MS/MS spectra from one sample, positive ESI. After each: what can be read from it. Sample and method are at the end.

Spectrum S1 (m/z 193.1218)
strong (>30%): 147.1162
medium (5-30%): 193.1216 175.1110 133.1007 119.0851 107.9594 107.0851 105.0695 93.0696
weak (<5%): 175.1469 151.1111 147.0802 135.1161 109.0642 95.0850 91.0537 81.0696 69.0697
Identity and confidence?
Ion formula C12H17O2+; adduct and structure open. May be an in-source fragment. (p = 1.00). Retention time: 7.9 min.
Peaks:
  193.1216: precursor
  175.1110: C12H15O+ (loss of H2O)
  147.1162: C11H15+ (loss of CH2O2)
  135.1161: C10H15+ (loss of C2H2O2)
  133.1007: C10H13+ (loss of C2H4O2)
  119.0851: C9H11+ (loss of C3H6O2)
  109.0642: C7H9O+ (loss of C5H8O)
  107.0851: C8H11+ (loss of C4H6O2)
  105.0695: C8H9+ (loss of C4H8O2)
  93.0696: C7H9+

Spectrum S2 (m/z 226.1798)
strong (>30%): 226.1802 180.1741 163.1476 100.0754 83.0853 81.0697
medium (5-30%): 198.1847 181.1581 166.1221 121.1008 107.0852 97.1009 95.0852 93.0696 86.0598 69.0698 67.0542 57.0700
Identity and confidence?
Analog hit: FA 13:1;O2 | [M+H-H2O]+ | delta -0.9840 | +HN -O. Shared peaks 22, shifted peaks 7. Ion formula C13H24NO2+. The link is tentative. Retention time: 7.9 min.
Peaks:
  226.1802: precursor
  181.1581: C12H21O+ (loss of CH3NO)
  180.1741: C12H22N+ (loss of CH2O2)
  163.1476: C12H19+ (loss of CH5NO2)
  121.1008: C9H13+
  107.0852: C8H11+
  100.0754: C5H10NO+
  97.1009: C7H13+
  95.0852: C7H11+
  93.0696: C7H9+
  83.0853: C6H11+
  81.0697: C6H9+
  69.0698: C5H9+
  67.0542: C5H7+
  57.0700: C4H9+

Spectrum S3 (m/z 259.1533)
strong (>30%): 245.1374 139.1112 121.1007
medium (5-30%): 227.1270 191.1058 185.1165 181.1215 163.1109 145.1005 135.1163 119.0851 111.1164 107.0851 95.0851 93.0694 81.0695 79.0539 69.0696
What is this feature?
C13H23O5+; most likely C13H22O5 as [M+H]+. No structure assigned. (p = 0.96). Retention time: 7.9 min.
Peaks:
  245.1374: C12H21O5+ (loss of CH2)
  227.1270: C12H19O4+ (loss of CH4O)
  191.1058: C12H15O2+ (loss of CH8O3)
  185.1165: C10H17O3+ (loss of C3H6O2)
  181.1215: C11H17O2+ (loss of C2H6O3)
  163.1109: C11H15O+ (loss of C2H8O4)
  145.1005: C11H13+
  139.1112: C9H15O+
  135.1163: C10H15+
  121.1007: C9H13+
  119.0851: C9H11+
  111.1164: C8H15+
  107.0851: C8H11+
  95.0851: C7H11+
  93.0694: C7H9+
  81.0695: C6H9+
  79.0539: C6H7+
  69.0696: C5H9+

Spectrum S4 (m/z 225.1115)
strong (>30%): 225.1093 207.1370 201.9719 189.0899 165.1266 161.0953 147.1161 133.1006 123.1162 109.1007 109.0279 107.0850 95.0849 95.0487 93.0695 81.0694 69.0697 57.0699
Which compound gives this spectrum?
Ion formula C12H17O4+; adduct and structure open. (p = 0.99). Retention time: 8.0 min.
Peaks:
  225.1093: precursor
  189.0899: C12H13O2+ (loss of 2 H2O)
  161.0953: C11H13O+ (loss of CH2O2 + H2O)
  147.1161: C11H15+ (loss of CH2O4)
  133.1006: C10H13+ (loss of C2H4O4)
  123.1162: C9H15+
  109.1007: C8H13+
  109.0279: C6H5O2+
  107.0850: C8H11+
  95.0849: C7H11+
  95.0487: C6H7O+
  93.0695: C7H9+
  81.0694: C6H9+
  69.0697: C5H9+
  57.0699: C4H9+

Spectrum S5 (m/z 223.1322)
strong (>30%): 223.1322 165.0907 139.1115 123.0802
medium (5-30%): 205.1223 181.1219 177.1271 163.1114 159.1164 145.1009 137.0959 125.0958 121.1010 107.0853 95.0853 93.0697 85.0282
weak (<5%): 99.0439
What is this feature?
Ion formula C13H19O3+; adduct and structure open. (p = 1.00). Retention time: 7.8 min.
Peaks:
  223.1322: precursor
  205.1223: C13H17O2+ (loss of H2O)
  181.1219: C11H17O2+ (loss of C2H2O)
  177.1271: C12H17O+ (loss of CH2O2)
  165.0907: C10H13O2+ (loss of C3H6O)
  163.1114: C11H15O+ (loss of C2H4O2)
  159.1164: C12H15+ (loss of CH2O2 + H2O)
  145.1009: C11H13+ (loss of C2H6O3)
  139.1115: C9H15O+ (loss of C4H4O2)
  137.0959: C9H13O+ (loss of C4H6O2)
  125.0958: C8H13O+ (loss of C5H6O2)
  123.0802: C8H11O+
  121.1010: C9H13+
  107.0853: C8H11+
  99.0439: C5H7O2+
  95.0853: C7H11+
  93.0697: C7H9+
  85.0282: C4H5O2+

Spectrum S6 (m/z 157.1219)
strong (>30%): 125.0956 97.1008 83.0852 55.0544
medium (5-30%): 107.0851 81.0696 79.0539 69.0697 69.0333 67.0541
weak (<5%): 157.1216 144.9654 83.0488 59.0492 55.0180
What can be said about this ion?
Ion formula C9H17O2+; adduct and structure open. (p = 1.00). Retention time: 7.7 min.
Peaks:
  157.1216: precursor
  125.0956: C8H13O+ (loss of CH4O)
  107.0851: C8H11+ (loss of CH6O2)
  97.1008: C7H13+ (loss of C2H4O2)
  83.0852: C6H11+ (loss of C3H6O2)
  81.0696: C6H9+ (loss of C3H8O2)
  79.0539: C6H7+ (loss of C3H10O2)
  69.0697: C5H9+ (loss of C4H8O2)
  69.0333: C4H5O+ (loss of C5H12O)
  67.0541: C5H7+ (loss of C4H10O2)
  55.0544: C4H7+
  55.0180: C3H3O+

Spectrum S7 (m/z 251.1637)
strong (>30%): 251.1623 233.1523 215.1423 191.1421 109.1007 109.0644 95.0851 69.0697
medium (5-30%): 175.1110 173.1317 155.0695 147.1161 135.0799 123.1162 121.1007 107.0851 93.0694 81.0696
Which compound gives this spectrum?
C15H23O3+; most likely C15H22O3 as [M+H]+. No structure assigned. Likely class: Prenol lipids. (p = 0.90). Retention time: 7.9 min.
Peaks:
  251.1623: precursor
  233.1523: C15H21O2+ (loss of H2O)
  215.1423: C15H19O+ (loss of 2 H2O)
  191.1421: C13H19O+ (loss of C2H4O2)
  175.1110: C12H15O+ (loss of C3H8O2)
  173.1317: C13H17+ (loss of C2H6O3)
  155.0695: C8H11O3+ (loss of C7H12)
  147.1161: C11H15+
  135.0799: C9H11O+
  123.1162: C9H15+
  121.1007: C9H13+
  109.1007: C8H13+
  109.0644: C7H9O+
  107.0851: C8H11+
  95.0851: C7H11+
  93.0694: C7H9+
  81.0696: C6H9+
  69.0697: C5H9+

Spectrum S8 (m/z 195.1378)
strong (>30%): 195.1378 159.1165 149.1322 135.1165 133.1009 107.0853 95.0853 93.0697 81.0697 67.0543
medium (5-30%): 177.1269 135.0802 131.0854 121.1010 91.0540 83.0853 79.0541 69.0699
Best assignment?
Ion formula C12H19O2+; adduct and structure open. (p = 1.00). Retention time: 7.8 min.
Peaks:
  195.1378: precursor
  177.1269: C12H17O+ (loss of H2O)
  159.1165: C12H15+ (loss of 2 H2O)
  149.1322: C11H17+ (loss of CH2O2)
  135.1165: C10H15+ (loss of C2H4O2)
  135.0802: C9H11O+ (loss of C3H8O)
  133.1009: C10H13+ (loss of C2H6O2)
  131.0854: C10H11+ (loss of C2H8O2)
  121.1010: C9H13+ (loss of C3H6O2)
  107.0853: C8H11+ (loss of C4H8O2)
  95.0853: C7H11+
  93.0697: C7H9+
  91.0540: C7H7+
  83.0853: C6H11+
  81.0697: C6H9+
  79.0541: C6H7+
  69.0699: C5H9+
  67.0543: C5H7+

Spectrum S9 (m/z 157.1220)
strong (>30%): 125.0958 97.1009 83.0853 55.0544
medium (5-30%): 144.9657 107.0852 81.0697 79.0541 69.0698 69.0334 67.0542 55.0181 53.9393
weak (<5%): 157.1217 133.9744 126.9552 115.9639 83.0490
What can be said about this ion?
Ion formula C9H17O2+; adduct and structure open. (p = 1.00). Retention time: 8.2 min.
Peaks:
  157.1217: precursor
  125.0958: C8H13O+ (loss of CH4O)
  107.0852: C8H11+ (loss of CH6O2)
  97.1009: C7H13+ (loss of C2H4O2)
  83.0853: C6H11+ (loss of C3H6O2)
  81.0697: C6H9+ (loss of C3H8O2)
  79.0541: C6H7+ (loss of C3H10O2)
  69.0698: C5H9+ (loss of C4H8O2)
  69.0334: C4H5O+ (loss of C5H12O)
  67.0542: C5H7+ (loss of C4H10O2)
  55.0544: C4H7+
  55.0181: C3H3O+

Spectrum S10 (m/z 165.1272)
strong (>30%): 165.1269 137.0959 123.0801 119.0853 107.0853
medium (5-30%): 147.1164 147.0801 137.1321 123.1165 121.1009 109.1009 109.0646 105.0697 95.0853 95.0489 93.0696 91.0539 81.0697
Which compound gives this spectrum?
Ion formula C11H17O+; adduct and structure open. (p = 1.00). Retention time: 8.3 min.
Peaks:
  165.1269: precursor
  147.1164: C11H15+ (loss of H2O)
  137.1321: C10H17+ (loss of CO)
  137.0959: C9H13O+ (loss of C2H4)
  123.1165: C9H15+ (loss of C2H2O)
  123.0801: C8H11O+ (loss of C3H6)
  121.1009: C9H13+ (loss of C2H4O)
  119.0853: C9H11+ (loss of C2H6O)
  109.1009: C8H13+ (loss of C3H4O)
  109.0646: C7H9O+ (loss of C4H8)
  107.0853: C8H11+ (loss of C3H6O)
  105.0697: C8H9+ (loss of C3H8O)
  95.0853: C7H11+ (loss of C4H6O)
  95.0489: C6H7O+ (loss of C5H10)
  93.0696: C7H9+ (loss of C4H8O)
  91.0539: C7H7+ (loss of C4H10O)
  81.0697: C6H9+ (loss of C5H8O)

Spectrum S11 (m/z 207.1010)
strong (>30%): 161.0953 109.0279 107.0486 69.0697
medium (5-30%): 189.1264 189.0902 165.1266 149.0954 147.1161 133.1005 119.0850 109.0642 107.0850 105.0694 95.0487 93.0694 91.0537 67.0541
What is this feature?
Ion formula C12H15O3+; adduct and structure open. (p = 1.00). Retention time: 8.0 min.
Peaks:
  189.0902: C12H13O2+ (loss of H2O)
  161.0953: C11H13O+ (loss of CH2O2)
  149.0954: C10H13O+ (loss of C2H2O2)
  133.1005: C10H13+ (loss of C2H2O3)
  119.0850: C9H11+ (loss of C3H4O3)
  109.0642: C7H9O+ (loss of C5H6O2)
  109.0279: C6H5O2+ (loss of C6H10O)
  107.0850: C8H11+
  107.0486: C7H7O+
  105.0694: C8H9+
  95.0487: C6H7O+
  93.0694: C7H9+
  91.0537: C7H7+
  69.0697: C5H9+
  67.0541: C5H7+

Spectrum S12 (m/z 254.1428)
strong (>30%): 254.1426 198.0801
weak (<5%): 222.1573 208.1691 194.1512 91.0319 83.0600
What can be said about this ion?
Irgarol, C11H19N5S, [M+H]+, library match (level 2). SMILES C1CC1Nc1nc(NC(C)(C)C)nc(SC)n1. Belongs to Organoheterocyclic compounds / Triazines. Retention time: 8.4 min.
Peaks:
  254.1426: precursor
  198.0801: C7H12N5S+ (loss of C4H8)
  91.0319: C2H7N2S+
  83.0600: C4H7N2+

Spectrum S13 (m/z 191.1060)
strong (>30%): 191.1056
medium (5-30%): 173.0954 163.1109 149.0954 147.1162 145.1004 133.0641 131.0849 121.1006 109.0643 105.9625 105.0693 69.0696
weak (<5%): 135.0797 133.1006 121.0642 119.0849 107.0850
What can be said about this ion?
Ion formula C12H15O2+; adduct and structure open. (p = 1.00). Retention time: 8.4 min.
Peaks:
  191.1056: precursor
  173.0954: C12H13O+ (loss of H2O)
  163.1109: C11H15O+ (loss of CO)
  149.0954: C10H13O+ (loss of C2H2O)
  147.1162: C11H15+ (loss of CO2)
  145.1004: C11H13+ (loss of CH2O2)
  135.0797: C9H11O+ (loss of C3H4O)
  133.1006: C10H13+ (loss of C2H2O2)
  133.0641: C9H9O+ (loss of C3H6O)
  131.0849: C10H11+ (loss of C2H4O2)
  121.1006: C9H13+ (loss of C3H2O2)
  121.0642: C8H9O+ (loss of C4H6O)
  119.0849: C9H11+ (loss of C3H4O2)
  109.0643: C7H9O+ (loss of C5H6O)
  107.0850: C8H11+ (loss of C4H4O2)
  105.0693: C8H9+ (loss of C4H6O2)
  69.0696: C5H9+

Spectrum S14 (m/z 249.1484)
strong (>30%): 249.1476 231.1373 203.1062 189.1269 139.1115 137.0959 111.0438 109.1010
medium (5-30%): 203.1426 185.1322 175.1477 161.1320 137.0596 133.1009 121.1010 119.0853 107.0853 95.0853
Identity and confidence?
Ion formula C15H21O3+; adduct and structure open. (p = 1.00). Retention time: 7.8 min.
Peaks:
  249.1476: precursor
  231.1373: C15H19O2+ (loss of H2O)
  203.1426: C14H19O+ (loss of CH2O2)
  203.1062: C13H15O2+ (loss of C2H6O)
  189.1269: C13H17O+ (loss of C2H4O2)
  185.1322: C14H17+ (loss of CH2O2 + H2O)
  175.1477: C13H19+ (loss of C2H2O3)
  161.1320: C12H17+ (loss of C3H4O3)
  139.1115: C9H15O+
  137.0959: C9H13O+
  137.0596: C8H9O2+
  133.1009: C10H13+
  121.1010: C9H13+
  119.0853: C9H11+
  111.0438: C6H7O2+
  109.1010: C8H13+
  107.0853: C8H11+
  95.0853: C7H11+

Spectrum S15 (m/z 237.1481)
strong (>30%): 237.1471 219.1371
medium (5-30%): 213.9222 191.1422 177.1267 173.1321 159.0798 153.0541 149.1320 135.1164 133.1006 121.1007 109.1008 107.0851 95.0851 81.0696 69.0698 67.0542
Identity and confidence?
Ion formula C14H21O3+; adduct and structure open. (p = 0.99). Retention time: 8.4 min.
Peaks:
  237.1471: precursor
  219.1371: C14H19O2+ (loss of H2O)
  191.1422: C13H19O+ (loss of CH2O2)
  177.1267: C12H17O+ (loss of C2H4O2)
  173.1321: C13H17+ (loss of CH2O2 + H2O)
  159.0798: C11H11O+ (loss of C3H10O2)
  153.0541: C8H9O3+ (loss of C6H12)
  149.1320: C11H17+ (loss of C3H4O3)
  135.1164: C10H15+
  133.1006: C10H13+
  121.1007: C9H13+
  109.1008: C8H13+
  107.0851: C8H11+
  95.0851: C7H11+
  81.0696: C6H9+
  69.0698: C5H9+
  67.0542: C5H7+

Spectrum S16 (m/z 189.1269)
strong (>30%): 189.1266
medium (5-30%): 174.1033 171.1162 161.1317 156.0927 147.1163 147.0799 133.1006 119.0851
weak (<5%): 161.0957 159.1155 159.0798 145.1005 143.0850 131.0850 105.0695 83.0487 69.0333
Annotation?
Ion formula C13H17O+; adduct and structure open. (p = 1.00). Retention time: 8.3 min.
Peaks:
  189.1266: precursor
  174.1033: C12H14O+•
  171.1162: C13H15+ (loss of H2O)
  161.1317: C12H17+ (loss of CO)
  161.0957: C11H13O+ (loss of C2H4)
  159.1155: C12H15+ (loss of CH2O)
  159.0798: C11H11O+ (loss of C2H6)
  156.0927: C12H12+•
  147.1163: C11H15+ (loss of C2H2O)
  147.0799: C10H11O+ (loss of C3H6)
  145.1005: C11H13+ (loss of C2H4O)
  143.0850: C11H11+ (loss of C2H6O)
  133.1006: C10H13+ (loss of C3H4O)
  131.0850: C10H11+ (loss of C3H6O)
  119.0851: C9H11+ (loss of C4H6O)
  105.0695: C8H9+ (loss of C5H8O)
  83.0487: C5H7O+
  69.0333: C4H5O+

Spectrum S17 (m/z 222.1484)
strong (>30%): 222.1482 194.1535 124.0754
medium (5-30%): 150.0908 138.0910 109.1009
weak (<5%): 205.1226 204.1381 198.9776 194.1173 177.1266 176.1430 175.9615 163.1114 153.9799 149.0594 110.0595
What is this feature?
Ion formula C13H20NO2+; adduct and structure open. (p = 0.99). Retention time: 8.2 min.
Peaks:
  222.1482: precursor
  194.1535: C12H20NO+ (loss of CO)
  194.1173: C11H16NO2+ (loss of C2H4)
  150.0908: C9H12NO+ (loss of C4H8O)
  138.0910: C8H12NO+ (loss of C5H8O)
  124.0754: C7H10NO+ (loss of C6H10O)
  109.1009: C8H13+

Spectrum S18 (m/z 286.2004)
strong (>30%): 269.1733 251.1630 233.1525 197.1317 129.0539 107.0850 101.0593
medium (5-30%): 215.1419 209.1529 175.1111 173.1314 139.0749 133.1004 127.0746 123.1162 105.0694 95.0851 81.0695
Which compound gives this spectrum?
Ion formula C15H28NO4+; adduct and structure open. (p = 1.00). Retention time: 7.9 min.
Peaks:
  269.1733: C15H25O4+ (loss of NH3)
  251.1630: C15H23O3+ (loss of H2O + NH3)
  233.1525: C15H21O2+ (loss of 2 H2O + NH3)
  215.1419: C15H19O+ (loss of H9NO3)
  209.1529: C13H21O2+ (loss of C2H7NO2)
  197.1317: C15H17+ (loss of H11NO4)
  175.1111: C12H15O+
  173.1314: C13H17+
  139.0749: C8H11O2+
  133.1004: C10H13+
  129.0539: C6H9O3+
  127.0746: C7H11O2+
  123.1162: C9H15+
  107.0850: C8H11+
  105.0694: C8H9+
  101.0593: C5H9O2+
  95.0851: C7H11+
  81.0695: C6H9+

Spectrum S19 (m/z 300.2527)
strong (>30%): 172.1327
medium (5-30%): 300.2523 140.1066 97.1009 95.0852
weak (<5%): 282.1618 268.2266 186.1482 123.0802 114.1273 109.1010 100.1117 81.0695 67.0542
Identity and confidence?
Ion formula C17H34NO3+; adduct and structure open. (p = 0.95). Retention time: 8.2 min.
Peaks:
  300.2523: precursor
  172.1327: C9H18NO2+
  140.1066: C8H14NO+
  97.1009: C7H13+
  95.0852: C7H11+

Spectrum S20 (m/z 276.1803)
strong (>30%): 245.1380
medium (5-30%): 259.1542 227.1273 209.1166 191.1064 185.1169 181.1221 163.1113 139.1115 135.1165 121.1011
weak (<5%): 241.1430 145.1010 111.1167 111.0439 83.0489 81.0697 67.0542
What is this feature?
Ion formula C13H26NO5+; adduct and structure open. (p = 1.00). Retention time: 7.8 min.
Peaks:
  259.1542: C13H23O5+ (loss of NH3)
  245.1380: C12H21O5+ (loss of CH5N)
  241.1430: C13H21O4+ (loss of H2O + NH3)
  227.1273: C12H19O4+ (loss of CH7NO)
  209.1166: C12H17O3+ (loss of CH9NO2)
  191.1064: C12H15O2+ (loss of CH11NO3)
  185.1169: C10H17O3+ (loss of C3H9NO2)
  181.1221: C11H17O2+ (loss of C2H9NO3)
  163.1113: C11H15O+
  145.1010: C11H13+
  139.1115: C9H15O+
  135.1165: C10H15+
  121.1011: C9H13+
  111.1167: C8H15+
  111.0439: C6H7O2+

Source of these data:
Source given for the study: environmental samples
Run details: method: laboratory 16; extract: PPL solid-phase extraction; material: algae extract
Study: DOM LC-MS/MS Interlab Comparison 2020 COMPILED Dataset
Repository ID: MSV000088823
